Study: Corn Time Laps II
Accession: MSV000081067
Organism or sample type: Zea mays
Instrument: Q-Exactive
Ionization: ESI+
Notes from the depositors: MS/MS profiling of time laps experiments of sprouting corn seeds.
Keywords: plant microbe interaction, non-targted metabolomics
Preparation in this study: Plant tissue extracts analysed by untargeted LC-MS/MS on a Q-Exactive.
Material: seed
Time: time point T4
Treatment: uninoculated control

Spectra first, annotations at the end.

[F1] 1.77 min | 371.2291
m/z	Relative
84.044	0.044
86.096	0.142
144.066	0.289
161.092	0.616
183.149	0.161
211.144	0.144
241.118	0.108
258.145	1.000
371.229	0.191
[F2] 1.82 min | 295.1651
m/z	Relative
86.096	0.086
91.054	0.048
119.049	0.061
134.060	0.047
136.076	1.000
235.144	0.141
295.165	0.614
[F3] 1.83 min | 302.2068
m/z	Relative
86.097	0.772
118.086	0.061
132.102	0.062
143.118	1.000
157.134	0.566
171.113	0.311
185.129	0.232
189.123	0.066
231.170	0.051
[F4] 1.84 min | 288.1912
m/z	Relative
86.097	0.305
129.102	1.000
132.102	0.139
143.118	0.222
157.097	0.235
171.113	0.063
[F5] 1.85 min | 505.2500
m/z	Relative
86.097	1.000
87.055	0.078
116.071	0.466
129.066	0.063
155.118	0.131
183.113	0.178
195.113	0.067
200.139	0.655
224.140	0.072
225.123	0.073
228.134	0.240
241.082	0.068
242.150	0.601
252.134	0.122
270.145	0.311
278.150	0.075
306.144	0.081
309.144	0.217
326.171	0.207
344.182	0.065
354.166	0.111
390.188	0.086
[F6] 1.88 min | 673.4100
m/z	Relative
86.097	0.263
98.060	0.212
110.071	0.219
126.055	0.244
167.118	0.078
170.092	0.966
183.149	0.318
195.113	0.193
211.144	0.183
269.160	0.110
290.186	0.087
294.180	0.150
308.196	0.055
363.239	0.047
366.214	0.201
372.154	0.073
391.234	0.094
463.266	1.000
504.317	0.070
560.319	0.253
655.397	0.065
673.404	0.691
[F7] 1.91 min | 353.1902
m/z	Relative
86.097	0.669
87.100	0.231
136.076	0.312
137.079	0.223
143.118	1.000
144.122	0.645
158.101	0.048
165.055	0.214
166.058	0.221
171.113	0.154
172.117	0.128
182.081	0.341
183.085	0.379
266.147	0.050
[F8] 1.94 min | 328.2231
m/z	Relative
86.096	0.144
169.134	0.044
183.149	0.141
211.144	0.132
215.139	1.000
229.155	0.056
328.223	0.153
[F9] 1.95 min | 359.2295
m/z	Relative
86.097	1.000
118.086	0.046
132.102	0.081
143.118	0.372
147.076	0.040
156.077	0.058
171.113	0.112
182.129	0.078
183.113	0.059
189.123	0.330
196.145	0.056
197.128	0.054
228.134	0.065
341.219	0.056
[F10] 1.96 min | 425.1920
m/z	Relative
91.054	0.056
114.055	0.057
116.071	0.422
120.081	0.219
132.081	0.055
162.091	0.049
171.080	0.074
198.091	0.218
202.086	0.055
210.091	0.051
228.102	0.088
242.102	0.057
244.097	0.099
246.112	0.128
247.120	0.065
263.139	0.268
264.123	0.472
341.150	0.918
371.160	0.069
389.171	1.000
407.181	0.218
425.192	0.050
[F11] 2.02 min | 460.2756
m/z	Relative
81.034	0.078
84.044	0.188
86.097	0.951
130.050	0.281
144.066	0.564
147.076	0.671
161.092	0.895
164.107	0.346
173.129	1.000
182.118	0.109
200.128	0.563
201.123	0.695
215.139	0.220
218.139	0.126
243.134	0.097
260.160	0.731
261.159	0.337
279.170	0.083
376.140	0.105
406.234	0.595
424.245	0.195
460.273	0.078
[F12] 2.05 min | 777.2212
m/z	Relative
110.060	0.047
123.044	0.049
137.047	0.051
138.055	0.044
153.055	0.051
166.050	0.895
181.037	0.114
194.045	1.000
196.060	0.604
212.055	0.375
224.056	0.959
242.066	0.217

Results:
F1 (371.2291): C17H31N4O5+; most likely C17H30N4O5 as [M+H]+. No structure assigned.
Candidates for C17H30N4O5 [M+H]+, with the chance of each: COC(=O)C(CCC(N)=O)NC(=O)C1CCCN1C(=O)C(N)CC(C)C (in silico), p=6% | CCC(C)C(N)C(=O)N1CCCC1C(=O)NC(CCC(N)=O)C(=O)OC (in silico), p=6% | none of these, p=88%
F2 (295.1651): [M+H]+ of C15H22N2O4: H-Tyr-Leu-OH, CC(C)CC(NC(=O)C(N)Cc1ccc(O)cc1)C(=O)O, or an isomer much like it.
Candidates for C15H22N2O4 [M+H]+, with the chance of each: H-Tyr-Leu-OH, CC(C)CC(NC(=O)C(N)Cc1ccc(O)cc1)C(=O)O, p=39% | H-Tyr-Ile-OH, CCC(C)C(NC(=O)C(N)Cc1ccc(O)cc1)C(=O)O, p=9% | none of these, p=52%
F3 (302.2068): C14H28N3O4+; most likely C14H27N3O4 as [M+H]+. No structure assigned.
Candidates for C14H27N3O4 [M+H]+, with the chance of each: Ala-Val-Leu, CC(C)CC(NC(=O)C(NC(=O)C(C)N)C(C)C)C(=O)O, p=9% | Ala-Val-Ile, CCC(C)C(NC(=O)C(NC(=O)C(C)N)C(C)C)C(=O)O, p=6% | none of these, p=85%
F4 (288.1912): C13H26N3O4+; most likely C13H25N3O4 as [M+H]+. No structure assigned.
Candidates for C13H25N3O4 [M+H]+, with the chance of each: Gly-Val-Leu, CC(C)CC(NC(=O)C(NC(=O)CN)C(C)C)C(=O)O, p=32% | Gly-Val-Ile, CCC(C)C(NC(=O)C(NC(=O)CN)C(C)C)C(=O)O, p=7% | none of these, p=61%
F5 (505.2500): C21H37N4O10+; most likely C21H36N4O10 as [M+H]+. No structure assigned.
F6 (673.4100): Unassigned.
F7 (353.1902): No annotation.
F8 (328.2231): C16H30N3O4+; most likely C16H29N3O4 as [M+H]+. No structure assigned.
Candidates for C16H29N3O4 [M+H]+, with the chance of each: Ile-Pro-Val, CCC(C)C(N)C(=O)N1CCCC1C(=O)NC(C(=O)O)C(C)C, p=45% | Leu-Pro-Val, CC(C)CC(N)C(=O)N1CCCC1C(=O)NC(C(=O)O)C(C)C, p=7% | none of these, p=48%
F9 (359.2295): C16H31N4O5+; most likely C16H30N4O5 as [M+H]+. No structure assigned.
F10 (425.1920): C20H29N2O8+; most likely C20H28N2O8 as [M+H]+. No structure assigned. Class: Carboxylic acids and derivatives.
Candidates for C20H28N2O8 [M+H]+, with the chance of each: O=C(CNC(Cc1ccccc1)C(=O)N1CCCC1C(=O)O)C(O)C(O)C(O)CO (in silico), p=13% | O=C(O)C1CCCN1C(=O)C(Cc1ccccc1)NCC1(O)OC(CO)C(O)C1O (in silico), p=4% | none of these, p=83%
F11 (460.2756): C20H38N5O7+; most likely C20H37N5O7 as [M+H]+. No structure assigned.
F12 (777.2212): Not annotated.
